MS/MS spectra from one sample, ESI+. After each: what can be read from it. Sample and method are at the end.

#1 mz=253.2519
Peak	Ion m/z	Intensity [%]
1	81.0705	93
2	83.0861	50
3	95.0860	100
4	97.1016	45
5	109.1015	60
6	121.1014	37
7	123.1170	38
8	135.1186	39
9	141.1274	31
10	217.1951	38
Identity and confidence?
Ion formula C17H33O+; adduct and structure open. Confidence 1.00. Elutes at 5.1 min.
Possible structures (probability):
  Methyl hexadecanoate, CCCCCCCCCCCCCCCC(=O)OC as [M+H-H2O]+ (6%)
  FA 17:0, CCCCCCCCCCCCCCCCC(=O)O as [M+H-H2O]+ (6%)
  heptadec-10-en-2-one, CCCCCCC=CCCCCCCCC(C)=O as [M+H]+ (5%)
  4-hydroxyheptadecan-6-one, CCCCCCCCCCCC(=O)CC(O)CCC as [M+H-H2O]+ (4%)
  something else (79%)
Assigned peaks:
  m/z 81.0705 C6H9+ (loss of C11H24O)
  m/z 83.0861 C6H11+ (loss of C11H22O)
  m/z 95.0860 C7H11+ (loss of C10H22O)
  m/z 97.1016 C7H13+ (loss of C10H20O)
  m/z 109.1015 C8H13+ (loss of C9H20O)
  m/z 121.1014 C9H13+ (loss of C8H20O)
  m/z 123.1170 C9H15+ (loss of C8H18O)
  m/z 141.1274 C9H17O+ (loss of C8H16)

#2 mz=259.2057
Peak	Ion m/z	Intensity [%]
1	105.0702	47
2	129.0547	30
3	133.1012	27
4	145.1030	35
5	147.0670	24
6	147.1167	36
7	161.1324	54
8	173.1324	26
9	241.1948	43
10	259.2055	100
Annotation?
Ion formula C18H27O+; adduct and structure open. Confidence 1.00. Elutes at 5.1 min.
Assigned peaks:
  m/z 105.0702 C8H9+ (loss of C10H18O)
  m/z 133.1012 C10H13+ (loss of C8H14O)
  m/z 147.1167 C11H15+ (loss of C7H12O)
  m/z 161.1324 C12H17+ (loss of C6H10O)
  m/z 173.1324 C13H17+ (loss of C5H10O)
  m/z 241.1948 C18H25+ (loss of H2O)
  m/z 259.2055 C18H27O+ (precursor)

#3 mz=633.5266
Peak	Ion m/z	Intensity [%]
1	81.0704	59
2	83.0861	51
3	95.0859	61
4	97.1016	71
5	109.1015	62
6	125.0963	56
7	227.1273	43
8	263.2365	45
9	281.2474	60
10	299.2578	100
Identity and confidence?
Ion formula C36H73O8+; adduct and structure open. Confidence 0.90. Elutes at 5.1 min.
Assigned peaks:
  m/z 81.0704 C6H9+
  m/z 83.0861 C6H11+
  m/z 95.0859 C7H11+
  m/z 97.1016 C7H13+
  m/z 109.1015 C8H13+
  m/z 125.0963 C8H13O+
  m/z 227.1273 C12H19O4+
  m/z 263.2365 C18H31O+
  m/z 281.2474 C18H33O2+
  m/z 299.2578 C18H35O3+

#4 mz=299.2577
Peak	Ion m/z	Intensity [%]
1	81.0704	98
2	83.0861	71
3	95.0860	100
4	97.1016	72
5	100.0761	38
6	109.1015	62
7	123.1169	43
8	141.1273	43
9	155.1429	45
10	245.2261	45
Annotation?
Ion formula C18H35O3+; adduct and structure open. Confidence 1.00. May be an in-source fragment of scan 3. Elutes at 5.1 min.
Assigned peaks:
  m/z 81.0704 C6H9+
  m/z 83.0861 C6H11+
  m/z 95.0860 C7H11+
  m/z 97.1016 C7H13+
  m/z 109.1015 C8H13+ (loss of C10H22O3)
  m/z 123.1169 C9H15+ (loss of C9H20O3)
  m/z 141.1273 C9H17O+ (loss of C9H18O2)
  m/z 155.1429 C10H19O+ (loss of C8H16O2)
  m/z 245.2261 C18H29+ (loss of 3 H2O)

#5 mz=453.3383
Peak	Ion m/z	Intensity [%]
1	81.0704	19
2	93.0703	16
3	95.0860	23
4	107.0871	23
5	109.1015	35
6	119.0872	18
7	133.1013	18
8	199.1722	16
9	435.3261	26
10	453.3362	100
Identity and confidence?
Ion formula C30H45O3+; adduct and structure open. Confidence 1.00. Elutes at 5.1 min.
Assigned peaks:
  m/z 81.0704 C6H9+
  m/z 93.0703 C7H9+
  m/z 95.0860 C7H11+
  m/z 109.1015 C8H13+
  m/z 133.1013 C10H13+
  m/z 435.3261 C30H43O2+ (loss of H2O)
  m/z 453.3362 C30H45O3+ (precursor)

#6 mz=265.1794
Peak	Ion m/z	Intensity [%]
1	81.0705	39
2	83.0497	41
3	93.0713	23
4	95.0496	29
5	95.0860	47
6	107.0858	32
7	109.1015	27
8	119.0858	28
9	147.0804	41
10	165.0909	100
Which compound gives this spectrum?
Unknown. Elutes at 5.2 min.

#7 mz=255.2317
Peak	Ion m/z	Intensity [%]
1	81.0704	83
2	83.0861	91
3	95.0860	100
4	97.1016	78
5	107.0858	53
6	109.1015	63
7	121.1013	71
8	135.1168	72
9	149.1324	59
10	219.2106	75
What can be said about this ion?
Ion formula C16H31O2+; adduct and structure open. Likely class: Fatty Acyls. Confidence 1.00. Elutes at 5.2 min.
Assigned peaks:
  m/z 81.0704 C6H9+ (loss of C10H22O2)
  m/z 83.0861 C6H11+ (loss of C10H20O2)
  m/z 95.0860 C7H11+ (loss of C9H20O2)
  m/z 97.1016 C7H13+ (loss of C9H18O2)
  m/z 107.0858 C8H11+ (loss of C8H20O2)
  m/z 109.1015 C8H13+ (loss of C8H18O2)
  m/z 121.1013 C9H13+ (loss of C7H18O2)
  m/z 135.1168 C10H15+ (loss of C6H16O2)
  m/z 219.2106 C16H27+ (loss of 2 H2O)

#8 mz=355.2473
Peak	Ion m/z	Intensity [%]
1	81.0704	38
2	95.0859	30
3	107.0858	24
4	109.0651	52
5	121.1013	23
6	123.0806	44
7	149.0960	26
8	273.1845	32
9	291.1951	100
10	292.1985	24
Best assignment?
Likely formula C20H34O5 ([M+H]+, ion C20H35O5+). Confidence 0.93. Elutes at 5.2 min.
Assigned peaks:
  m/z 81.0704 C6H9+
  m/z 95.0859 C7H11+
  m/z 107.0858 C8H11+
  m/z 109.0651 C7H9O+
  m/z 121.1013 C9H13+
  m/z 123.0806 C8H11O+
  m/z 149.0960 C10H13O+
  m/z 273.1845 C18H25O2+ (loss of C2H10O3)
  m/z 291.1951 C18H27O3+ (loss of C2H8O2)

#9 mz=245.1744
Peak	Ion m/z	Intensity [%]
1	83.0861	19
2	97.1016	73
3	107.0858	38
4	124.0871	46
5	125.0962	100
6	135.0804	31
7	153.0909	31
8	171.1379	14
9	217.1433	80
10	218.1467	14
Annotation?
Level 3: C13H24O4 | [M+H]+ | Diethyl azelate or isomer | CCOC(=O)CCCCCCCC(=O)OCC. Elutes at 5.2 min.
Assigned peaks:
  m/z 83.0861 C6H11+ (loss of C7H14O4)
  m/z 97.1016 C7H13+ (loss of C6H12O4)
  m/z 107.0858 C8H11+ (loss of C5H14O4)
  m/z 125.0962 C8H13O+ (loss of C5H12O3)
  m/z 171.1379 C10H19O2+ (loss of C3H6O2)
  m/z 217.1433 C11H21O4+ (loss of C2H4)

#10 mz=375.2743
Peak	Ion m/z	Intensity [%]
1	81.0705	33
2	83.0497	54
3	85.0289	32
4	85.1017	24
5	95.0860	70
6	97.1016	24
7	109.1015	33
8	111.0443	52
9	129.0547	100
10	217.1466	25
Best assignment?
Likely formula C20H38O6 ([M+H]+, ion C20H39O6+). Confidence 0.80. Elutes at 5.2 min.
Possible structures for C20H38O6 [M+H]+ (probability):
  CCCCCCCCCCCCCC(=O)OCC(O)C1OCC(O)C1O (16%)
  CCCCCCCCCCCCCC(=O)OC(CO)C1OCC(O)C1O (6%)
  something else (78%)
Assigned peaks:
  m/z 81.0705 C6H9+
  m/z 83.0497 C5H7O+
  m/z 85.0289 C4H5O2+
  m/z 85.1017 C6H13+
  m/z 95.0860 C7H11+
  m/z 97.1016 C7H13+
  m/z 109.1015 C8H13+
  m/z 111.0443 C6H7O2+
  m/z 129.0547 C6H9O3+

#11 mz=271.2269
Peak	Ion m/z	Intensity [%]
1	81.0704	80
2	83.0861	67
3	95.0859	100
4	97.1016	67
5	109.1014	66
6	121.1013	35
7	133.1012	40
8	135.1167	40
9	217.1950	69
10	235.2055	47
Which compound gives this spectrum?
Likely formula C16H30O3 ([M+H]+, ion C16H31O3+). Confidence 0.93. Elutes at 5.2 min.
Assigned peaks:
  m/z 81.0704 C6H9+ (loss of C10H22O3)
  m/z 83.0861 C6H11+ (loss of C10H20O3)
  m/z 95.0859 C7H11+ (loss of C9H20O3)
  m/z 97.1016 C7H13+ (loss of C9H18O3)
  m/z 109.1014 C8H13+ (loss of C8H18O3)
  m/z 121.1013 C9H13+ (loss of C7H18O3)
  m/z 133.1012 C10H13+ (loss of C6H18O3)
  m/z 135.1167 C10H15+ (loss of C6H16O3)
  m/z 217.1950 C16H25+ (loss of 3 H2O)
  m/z 235.2055 C16H27O+ (loss of 2 H2O)

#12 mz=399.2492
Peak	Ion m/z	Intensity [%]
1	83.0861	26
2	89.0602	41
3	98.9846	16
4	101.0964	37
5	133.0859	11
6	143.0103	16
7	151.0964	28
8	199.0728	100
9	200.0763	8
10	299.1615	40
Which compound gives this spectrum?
[M+H]+ of C18H39O7P. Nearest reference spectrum Tri(butoxyethyl)phosphate, CCCCOCCOP(=O)(OCCOCCCC)OCCOCCCC; the fit is partial, so an isomer is as likely. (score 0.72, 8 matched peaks). Elutes at 5.3 min.
Assigned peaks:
  m/z 83.0861 C6H11+
  m/z 98.9846 H4O4P+
  m/z 101.0964 C6H13O+
  m/z 143.0103 C2H8O5P+
  m/z 199.0728 C6H16O5P+
  m/z 299.1615 C12H28O6P+ (loss of C6H12O)

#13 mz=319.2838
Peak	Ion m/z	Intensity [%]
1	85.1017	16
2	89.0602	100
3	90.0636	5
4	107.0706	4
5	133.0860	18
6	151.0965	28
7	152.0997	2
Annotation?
Tentative: Triethylene Glycol Monododecyl Ether (C18H38O4, [M+H]+), CCCCCCCCCCCCOCCOCCOCCO, or a close isomer. The spectrum does not place double bonds or branches. Elutes at 5.3 min.
Assigned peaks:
  m/z 85.1017 C6H13+
  m/z 107.0706 C4H11O3+
  m/z 151.0965 C6H15O4+ (loss of C12H24)

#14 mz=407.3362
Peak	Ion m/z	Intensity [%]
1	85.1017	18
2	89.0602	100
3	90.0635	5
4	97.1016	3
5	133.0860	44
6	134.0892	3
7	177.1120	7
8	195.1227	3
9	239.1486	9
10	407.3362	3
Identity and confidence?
[M+H]+ of C22H46O6. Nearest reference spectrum Laureth-5, CCCCCCCCCCCCOCCOCCOCCOCCOCCO; the fit is partial, so an isomer is as likely. The spectrum does not place double bonds or branches. Elutes at 5.4 min.
Assigned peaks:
  m/z 85.1017 C6H13+
  m/z 97.1016 C7H13+
  m/z 195.1227 C8H19O5+
  m/z 239.1486 C10H23O6+ (loss of C12H24)
  m/z 407.3362 C22H47O6+ (precursor)

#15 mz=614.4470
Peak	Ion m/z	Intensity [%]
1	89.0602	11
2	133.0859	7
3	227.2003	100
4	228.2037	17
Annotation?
Likely formula C30H60O11 ([M+NH4]+, ion C30H64NO11+). Confidence 0.97. Elutes at 5.4 min.
Possible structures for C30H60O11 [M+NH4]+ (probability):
  CCCCCCCCCCCC(=O)OCCOCCOCCOCCOCCOCCOCCOCCOCCO (56%)
  something else (44%)
Assigned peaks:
  m/z 89.0602 C4H9O2+
  m/z 133.0859 C6H13O3+
  m/z 227.2003 C14H27O2+

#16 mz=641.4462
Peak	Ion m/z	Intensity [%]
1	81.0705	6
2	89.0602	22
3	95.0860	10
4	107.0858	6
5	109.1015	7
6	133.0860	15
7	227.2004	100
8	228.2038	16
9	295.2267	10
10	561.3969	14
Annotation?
Ion formula C32H65O12+; adduct and structure open. This ion alone may not settle the call. Confidence 0.96. Elutes at 5.4 min.
Assigned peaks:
  m/z 81.0705 C6H9+
  m/z 89.0602 C4H9O2+
  m/z 95.0860 C7H11+
  m/z 107.0858 C8H11+
  m/z 109.1015 C8H13+
  m/z 133.0860 C6H13O3+
  m/z 227.2004 C14H27O2+
  m/z 295.2267 C18H31O3+

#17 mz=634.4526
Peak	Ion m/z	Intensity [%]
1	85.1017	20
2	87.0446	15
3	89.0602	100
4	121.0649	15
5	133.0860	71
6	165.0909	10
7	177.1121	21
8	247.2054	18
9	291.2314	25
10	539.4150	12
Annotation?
Formula C33H60O10, ion [M+NH4]+. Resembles Nonoxynol-9 (CCCCCCCCCc1ccc(OCCOCCOCCOCCOCCOCCOCCOCCOCCO)cc1) but not peak for peak; possibly an isomer. Elutes at 5.4 min.
Assigned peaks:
  m/z 85.1017 C6H13+
  m/z 87.0446 C4H7O2+
  m/z 89.0602 C4H9O2+
  m/z 121.0649 C8H9O+
  m/z 133.0860 C6H13O3+
  m/z 165.0909 C10H13O2+
  m/z 177.1121 C8H17O4+
  m/z 247.2054 C17H27O+
  m/z 291.2314 C19H31O2+

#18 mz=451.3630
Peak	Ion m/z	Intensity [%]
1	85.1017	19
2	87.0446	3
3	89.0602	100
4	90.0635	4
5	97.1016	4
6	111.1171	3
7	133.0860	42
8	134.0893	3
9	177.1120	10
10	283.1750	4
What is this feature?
Ion formula C24H51O7+; adduct and structure open. Confidence 1.00. Elutes at 5.4 min.
Assigned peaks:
  m/z 85.1017 C6H13+
  m/z 283.1750 C12H27O7+ (loss of C12H24)

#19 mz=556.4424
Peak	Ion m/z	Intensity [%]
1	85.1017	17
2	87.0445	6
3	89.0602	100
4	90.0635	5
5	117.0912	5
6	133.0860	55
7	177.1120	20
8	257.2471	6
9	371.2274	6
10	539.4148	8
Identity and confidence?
Ion formula C28H62NO9+; adduct and structure open. Likely class: Organooxygen compounds. Confidence 1.00. Elutes at 5.5 min.
Assigned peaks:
  m/z 85.1017 C6H13+
  m/z 87.0445 C4H7O2+
  m/z 89.0602 C4H9O2+
  m/z 117.0912 C6H13O2+
  m/z 133.0860 C6H13O3+
  m/z 177.1120 C8H17O4+
  m/z 257.2471 C16H33O2+
  m/z 371.2274 C16H35O9+ (loss of C12H27N)
  m/z 539.4148 C28H59O9+ (loss of NH3)

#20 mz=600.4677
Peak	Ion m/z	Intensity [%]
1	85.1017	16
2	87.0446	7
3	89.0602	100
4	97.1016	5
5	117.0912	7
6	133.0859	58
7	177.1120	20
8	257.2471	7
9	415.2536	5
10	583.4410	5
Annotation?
Ion formula C30H66NO10+; adduct and structure open. Confidence 1.00. Elutes at 5.5 min.
Assigned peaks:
  m/z 85.1017 C6H13+
  m/z 87.0446 C4H7O2+
  m/z 89.0602 C4H9O2+
  m/z 97.1016 C7H13+
  m/z 117.0912 C6H13O2+
  m/z 133.0859 C6H13O3+
  m/z 177.1120 C8H17O4+
  m/z 257.2471 C16H33O2+
  m/z 415.2536 C18H39O10+ (loss of C12H27N)
  m/z 583.4410 C30H63O10+ (loss of NH3)

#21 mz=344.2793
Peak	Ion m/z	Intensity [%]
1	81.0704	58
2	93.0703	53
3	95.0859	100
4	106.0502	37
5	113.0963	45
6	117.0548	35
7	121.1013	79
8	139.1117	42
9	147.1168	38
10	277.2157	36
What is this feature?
Ion formula C19H38NO4+; adduct and structure open. Confidence 1.00. Elutes at 5.5 min.
Assigned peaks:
  m/z 81.0704 C6H9+
  m/z 93.0703 C7H9+
  m/z 95.0859 C7H11+
  m/z 113.0963 C7H13O+
  m/z 117.0548 C5H9O3+
  m/z 121.1013 C9H13+
  m/z 139.1117 C9H15O+
  m/z 147.1168 C11H15+ (loss of C8H23NO4)
  m/z 277.2157 C18H29O2+ (loss of CH9NO2)

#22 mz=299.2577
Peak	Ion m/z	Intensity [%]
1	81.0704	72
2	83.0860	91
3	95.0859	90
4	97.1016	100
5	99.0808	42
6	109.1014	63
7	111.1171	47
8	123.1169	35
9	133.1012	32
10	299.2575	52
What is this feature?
Ion formula C18H35O3+; adduct and structure open. Confidence 1.00. Elutes at 5.5 min.
Assigned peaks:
  m/z 81.0704 C6H9+
  m/z 83.0860 C6H11+
  m/z 95.0859 C7H11+
  m/z 97.1016 C7H13+
  m/z 99.0808 C6H11O+
  m/z 109.1014 C8H13+ (loss of C10H22O3)
  m/z 111.1171 C8H15+ (loss of C10H20O3)
  m/z 123.1169 C9H15+ (loss of C9H20O3)
  m/z 133.1012 C10H13+ (loss of C8H22O3)
  m/z 299.2575 C18H35O3+ (precursor)

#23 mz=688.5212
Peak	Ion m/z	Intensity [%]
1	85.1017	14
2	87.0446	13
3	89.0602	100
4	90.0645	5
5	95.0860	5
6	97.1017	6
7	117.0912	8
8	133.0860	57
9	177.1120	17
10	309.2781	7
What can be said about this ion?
Likely formula C34H70O12 ([M+NH4]+, ion C34H74NO12+). Confidence 0.95. Elutes at 5.5 min.
Possible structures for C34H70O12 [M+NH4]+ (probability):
  CCCCCCCCCCCCOCCOCCOCCOCCOCCOCCOCCOCCOCCOCCOCCO (46%)
  CCCCCCCCCCOCC(C)OCC(C)OCCOCCOCCOCCOCCOCCOCCOCCOCCO (in silico) (6%)
  something else (48%)
Assigned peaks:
  m/z 85.1017 C6H13+
  m/z 87.0446 C4H7O2+
  m/z 89.0602 C4H9O2+
  m/z 95.0860 C7H11+
  m/z 97.1017 C7H13+
  m/z 117.0912 C6H13O2+
  m/z 133.0860 C6H13O3+
  m/z 177.1120 C8H17O4+
  m/z 309.2781 C20H37O2+

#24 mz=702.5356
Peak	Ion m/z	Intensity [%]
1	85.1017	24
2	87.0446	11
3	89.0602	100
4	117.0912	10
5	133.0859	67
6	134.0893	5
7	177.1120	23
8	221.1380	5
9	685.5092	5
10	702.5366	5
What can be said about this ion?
Likely formula C35H72O12 ([M+NH4]+, ion C35H76NO12+). Confidence 0.92. Elutes at 5.5 min.
Possible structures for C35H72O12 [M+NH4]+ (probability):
  CCCCCCCCCCCCCOCCOCCOCCOCCOCCOCCOCCOCCOCCOCCOCCO (30%)
  CC(C)CCCCCCCCCCOCCOCCOCCOCCOCCOCCOCCOCCOCCOCCOCCO (8%)
  something else (62%)
Assigned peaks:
  m/z 85.1017 C6H13+
  m/z 87.0446 C4H7O2+
  m/z 89.0602 C4H9O2+
  m/z 117.0912 C6H13O2+
  m/z 133.0859 C6H13O3+
  m/z 177.1120 C8H17O4+
  m/z 221.1380 C10H21O5+
  m/z 685.5092 C35H73O12+ (loss of NH3)
  m/z 702.5366 C35H76NO12+ (precursor)

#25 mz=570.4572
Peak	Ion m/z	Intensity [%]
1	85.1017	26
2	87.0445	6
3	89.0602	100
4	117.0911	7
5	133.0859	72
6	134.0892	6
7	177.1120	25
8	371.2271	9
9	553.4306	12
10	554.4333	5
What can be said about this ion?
Level 3: related to the [M+NH4]+ ion of Polidocanol, CCCCCCCCCCCCOCCOCCOCCOCCOCCOCCOCCOCCOCCO, with -CH2O (-30.0106 Da). Likely C29H60O9, observed as [M+NH4]+. The scaffold is a hypothesis. Elutes at 5.5 min.
Assigned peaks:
  m/z 85.1017 C6H13+
  m/z 87.0445 C4H7O2+
  m/z 89.0602 C4H9O2+
  m/z 117.0911 C6H13O2+
  m/z 133.0859 C6H13O3+
  m/z 177.1120 C8H17O4+
  m/z 371.2271 C16H35O9+ (loss of C13H29N)
  m/z 553.4306 C29H61O9+ (loss of NH3)

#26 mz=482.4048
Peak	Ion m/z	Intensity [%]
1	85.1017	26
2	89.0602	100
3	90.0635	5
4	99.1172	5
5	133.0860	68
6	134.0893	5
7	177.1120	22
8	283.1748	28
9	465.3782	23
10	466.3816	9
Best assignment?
Likely formula C25H52O7 ([M+NH4]+, ion C25H56NO7+). Confidence 0.99. Elutes at 5.6 min.
Possible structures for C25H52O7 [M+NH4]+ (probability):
  CCCCCCCCCCCCCOCCOCCOCCOCCOCCOCCO (30%)
  CC(C)CCCCCCCCCCOCCOCCOCCOCCOCCOCCO (9%)
  something else (61%)
Assigned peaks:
  m/z 85.1017 C6H13+
  m/z 99.1172 C7H15+
  m/z 283.1748 C12H27O7+ (loss of C13H29N)
  m/z 465.3782 C25H53O7+ (loss of NH3)

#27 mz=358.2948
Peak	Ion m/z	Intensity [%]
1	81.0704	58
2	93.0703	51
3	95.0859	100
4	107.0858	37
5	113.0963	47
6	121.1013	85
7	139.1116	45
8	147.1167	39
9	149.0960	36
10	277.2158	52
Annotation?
Ion formula C20H40NO4+; adduct and structure open. Confidence 0.93. Elutes at 5.6 min.
Assigned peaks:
  m/z 81.0704 C6H9+
  m/z 93.0703 C7H9+
  m/z 95.0859 C7H11+
  m/z 107.0858 C8H11+
  m/z 113.0963 C7H13O+
  m/z 121.1013 C9H13+
  m/z 139.1116 C9H15O+
  m/z 147.1167 C11H15+
  m/z 149.0960 C10H13O+
  m/z 277.2158 C18H29O2+ (loss of C2H11NO2)

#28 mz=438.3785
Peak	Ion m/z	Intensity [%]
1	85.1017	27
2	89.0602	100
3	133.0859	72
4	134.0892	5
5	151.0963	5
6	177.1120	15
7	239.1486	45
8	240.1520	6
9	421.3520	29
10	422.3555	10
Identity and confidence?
Likely formula C23H48O6 ([M+NH4]+, ion C23H52NO6+). Confidence 0.99. Elutes at 5.6 min.
Possible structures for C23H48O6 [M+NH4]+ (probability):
  2-[2-[2-[2-(2-tridecoxyethoxy)ethoxy]ethoxy]ethoxy]ethanol, CCCCCCCCCCCCCOCCOCCOCCOCCOCCO (30%)
  something else (70%)
Assigned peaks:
  m/z 85.1017 C6H13+
  m/z 151.0963 C6H15O4+
  m/z 239.1486 C10H23O6+ (loss of C13H29N)
  m/z 421.3520 C23H49O6+ (loss of NH3)

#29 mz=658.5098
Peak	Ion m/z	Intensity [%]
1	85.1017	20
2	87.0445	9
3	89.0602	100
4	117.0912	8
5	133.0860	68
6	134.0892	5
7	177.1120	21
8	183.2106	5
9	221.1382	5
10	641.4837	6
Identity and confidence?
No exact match. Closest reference: Polidocanol, CCCCCCCCCCCCOCCOCCOCCOCCOCCOCCOCCOCCOCCO ([M+NH4]+ 600.4681), shifted by +58.0419 (+C3H6O). Likely C33H68O11, observed as [M+NH4]+. Treat the relationship as a lead only. Elutes at 5.6 min.
Assigned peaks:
  m/z 85.1017 C6H13+
  m/z 87.0445 C4H7O2+
  m/z 89.0602 C4H9O2+
  m/z 117.0912 C6H13O2+
  m/z 133.0860 C6H13O3+
  m/z 177.1120 C8H17O4+
  m/z 221.1382 C10H21O5+
  m/z 641.4837 C33H69O11+ (loss of NH3)

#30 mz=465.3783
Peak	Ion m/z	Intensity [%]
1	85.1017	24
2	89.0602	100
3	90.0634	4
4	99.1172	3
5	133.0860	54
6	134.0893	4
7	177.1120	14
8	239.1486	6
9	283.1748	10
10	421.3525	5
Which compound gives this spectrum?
Likely formula C25H52O7 ([M+H]+, ion C25H53O7+). Likely class: Organooxygen compounds. Confidence 0.99. Elutes at 5.6 min.
Possible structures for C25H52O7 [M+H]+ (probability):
  CCCCCCCCCCCCCOCCOCCOCCOCCOCCOCCO (30%)
  CC(C)CCCCCCCCCCOCCOCCOCCOCCOCCOCCO (5%)
  something else (65%)
Assigned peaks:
  m/z 85.1017 C6H13+
  m/z 239.1486 C10H23O6+
  m/z 283.1748 C12H27O7+ (loss of C13H26)
  m/z 421.3525 C23H49O6+ (loss of C2H4O)

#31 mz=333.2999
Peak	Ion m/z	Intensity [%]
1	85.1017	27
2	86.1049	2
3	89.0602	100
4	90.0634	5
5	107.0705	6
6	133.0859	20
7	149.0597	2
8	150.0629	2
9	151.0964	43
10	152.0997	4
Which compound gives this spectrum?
Ion formula C19H41O4+; adduct and structure open. Confidence 1.00. Elutes at 5.6 min.
Assigned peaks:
  m/z 85.1017 C6H13+
  m/z 107.0705 C4H11O3+
  m/z 151.0964 C6H15O4+ (loss of C13H26)

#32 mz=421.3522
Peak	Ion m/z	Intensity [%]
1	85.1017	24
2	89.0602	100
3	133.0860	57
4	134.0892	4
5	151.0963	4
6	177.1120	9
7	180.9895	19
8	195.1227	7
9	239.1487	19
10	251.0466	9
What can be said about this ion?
Likely formula C23H48O6 ([M+H]+, ion C23H49O6+). Confidence 0.92. Elutes at 5.6 min.
Possible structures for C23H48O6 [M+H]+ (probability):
  2-[2-[2-[2-(2-tridecoxyethoxy)ethoxy]ethoxy]ethoxy]ethanol, CCCCCCCCCCCCCOCCOCCOCCOCCOCCO (46%)
  CC(C)CC(C)CC(C)CC(C)COCCOCCOCCOCCOCCO (4%)
  CC(C)CC(C)CCCC(C)CCOCCOCCOCCOCCOCCO (3%)
  something else (47%)
Assigned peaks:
  m/z 85.1017 C6H13+
  m/z 151.0963 C6H15O4+
  m/z 195.1227 C8H19O5+
  m/z 239.1487 C10H23O6+ (loss of C13H26)

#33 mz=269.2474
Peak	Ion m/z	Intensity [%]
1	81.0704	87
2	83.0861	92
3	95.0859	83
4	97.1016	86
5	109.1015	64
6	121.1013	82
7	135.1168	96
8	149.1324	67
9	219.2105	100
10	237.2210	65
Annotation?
Ion formula C17H33O2+; adduct and structure open. Likely class: Fatty Acyls. Confidence 1.00. Elutes at 5.6 min.
Possible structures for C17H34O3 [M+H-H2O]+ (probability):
  methyl 7-hydroxyhexadecanoate, CCCCCCCCCC(O)CCCCCC(=O)OC (7%)
  methyl 10-hydroxyhexadecanoate, CCCCCCC(O)CCCCCCCCC(=O)OC (7%)
  methyl 8-hydroxyhexadecanoate, CCCCCCCCC(O)CCCCCCC(=O)OC (6%)
  methyl 6-hydroxyhexadecanoate, CCCCCCCCCCC(O)CCCCC(=O)OC (5%)
  methyl 9-hydroxyhexadecanoate, CCCCCCCC(O)CCCCCCCC(=O)OC (3%)
  something else (72%)
Assigned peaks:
  m/z 81.0704 C6H9+ (loss of C11H24O2)
  m/z 83.0861 C6H11+ (loss of C11H22O2)
  m/z 95.0859 C7H11+ (loss of C10H22O2)
  m/z 97.1016 C7H13+ (loss of C10H20O2)
  m/z 109.1015 C8H13+ (loss of C9H20O2)
  m/z 121.1013 C9H13+ (loss of C8H20O2)
  m/z 135.1168 C10H15+ (loss of C7H18O2)
  m/z 219.2105 C16H27+ (loss of CH6O2)
  m/z 237.2210 C16H29O+ (loss of CH4O)

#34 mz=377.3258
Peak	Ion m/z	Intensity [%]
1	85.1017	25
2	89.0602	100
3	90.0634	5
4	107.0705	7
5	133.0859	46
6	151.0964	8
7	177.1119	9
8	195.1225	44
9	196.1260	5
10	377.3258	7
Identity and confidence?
Ion formula C21H45O5+; adduct and structure open. Likely class: Organooxygen compounds. Confidence 1.00. Elutes at 5.6 min.
Assigned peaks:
  m/z 85.1017 C6H13+
  m/z 107.0705 C4H11O3+
  m/z 151.0964 C6H15O4+
  m/z 195.1225 C8H19O5+ (loss of C13H26)
  m/z 377.3258 C21H45O5+ (precursor)

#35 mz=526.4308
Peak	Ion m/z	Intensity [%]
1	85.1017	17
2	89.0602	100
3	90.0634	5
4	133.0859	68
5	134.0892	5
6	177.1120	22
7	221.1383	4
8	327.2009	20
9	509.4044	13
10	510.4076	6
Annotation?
Likely formula C27H56O8 ([M+NH4]+, ion C27H60NO8+). Likely class: Organooxygen compounds. Confidence 0.96. Elutes at 5.6 min.
Possible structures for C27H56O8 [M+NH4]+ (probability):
  CCCCCCCCCCCCCOCCOCCOCCOCCOCCOCCOCCO (19%)
  CCCCCCCCCCCC(C)OCCOCCOCCOCCOCCOCCOCCO (in silico) (10%)
  something else (71%)
Assigned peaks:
  m/z 85.1017 C6H13+
  m/z 327.2009 C14H31O8+ (loss of C13H29N)
  m/z 509.4044 C27H57O8+ (loss of NH3)

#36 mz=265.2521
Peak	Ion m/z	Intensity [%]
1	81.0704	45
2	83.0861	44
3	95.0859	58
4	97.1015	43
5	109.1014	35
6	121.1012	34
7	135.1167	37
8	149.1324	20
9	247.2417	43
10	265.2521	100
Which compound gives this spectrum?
Ion formula C18H33O+; adduct and structure open. Likely class: Fatty Acyls. Confidence 1.00. Elutes at 5.7 min.
Assigned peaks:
  m/z 81.0704 C6H9+ (loss of C12H24O)
  m/z 83.0861 C6H11+ (loss of C12H22O)
  m/z 95.0859 C7H11+ (loss of C11H22O)
  m/z 97.1015 C7H13+ (loss of C11H20O)
  m/z 109.1014 C8H13+ (loss of C10H20O)
  m/z 121.1012 C9H13+ (loss of C9H20O)
  m/z 135.1167 C10H15+ (loss of C8H18O)
  m/z 149.1324 C11H17+ (loss of C7H16O)
  m/z 247.2417 C18H31+ (loss of H2O)
  m/z 265.2521 C18H33O+ (precursor)

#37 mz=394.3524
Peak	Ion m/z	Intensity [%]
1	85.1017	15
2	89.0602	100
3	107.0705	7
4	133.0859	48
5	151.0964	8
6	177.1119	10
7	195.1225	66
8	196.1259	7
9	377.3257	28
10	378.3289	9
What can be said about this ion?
Likely formula C21H44O5 ([M+NH4]+, ion C21H48NO5+). Confidence 0.97. Elutes at 5.7 min.
Possible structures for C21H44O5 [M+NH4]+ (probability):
  2-[2-[2-(2-tridecoxyethoxy)ethoxy]ethoxy]ethanol, CCCCCCCCCCCCCOCCOCCOCCOCCO (30%)
  2-[2-[2-[2-(11-methyldodecoxy)ethoxy]ethoxy]ethoxy]ethanol, CC(C)CCCCCCCCCCOCCOCCOCCOCCO (5%)
  something else (65%)
Assigned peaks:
  m/z 85.1017 C6H13+
  m/z 107.0705 C4H11O3+
  m/z 151.0964 C6H15O4+
  m/z 195.1225 C8H19O5+ (loss of C13H29N)
  m/z 377.3257 C21H45O5+ (loss of NH3)

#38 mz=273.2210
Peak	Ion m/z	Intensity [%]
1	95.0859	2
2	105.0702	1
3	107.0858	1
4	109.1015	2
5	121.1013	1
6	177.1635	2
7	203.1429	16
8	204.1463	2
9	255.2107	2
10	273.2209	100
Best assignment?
Likely formula C19H28O ([M+H]+, ion C19H29O+). Confidence 0.91. Elutes at 5.7 min.
Assigned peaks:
  m/z 95.0859 C7H11+ (loss of C12H18O)
  m/z 105.0702 C8H9+ (loss of C11H20O)
  m/z 107.0858 C8H11+ (loss of C11H18O)
  m/z 109.1015 C8H13+ (loss of C11H16O)
  m/z 121.1013 C9H13+ (loss of C10H16O)
  m/z 177.1635 C13H21+ (loss of C6H8O)
  m/z 203.1429 C14H19O+ (loss of C5H10)
  m/z 255.2107 C19H27+ (loss of H2O)
  m/z 273.2209 C19H29O+ (precursor)

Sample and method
Organism: Homo sapiens
Instrument: Q Exactive
Preparation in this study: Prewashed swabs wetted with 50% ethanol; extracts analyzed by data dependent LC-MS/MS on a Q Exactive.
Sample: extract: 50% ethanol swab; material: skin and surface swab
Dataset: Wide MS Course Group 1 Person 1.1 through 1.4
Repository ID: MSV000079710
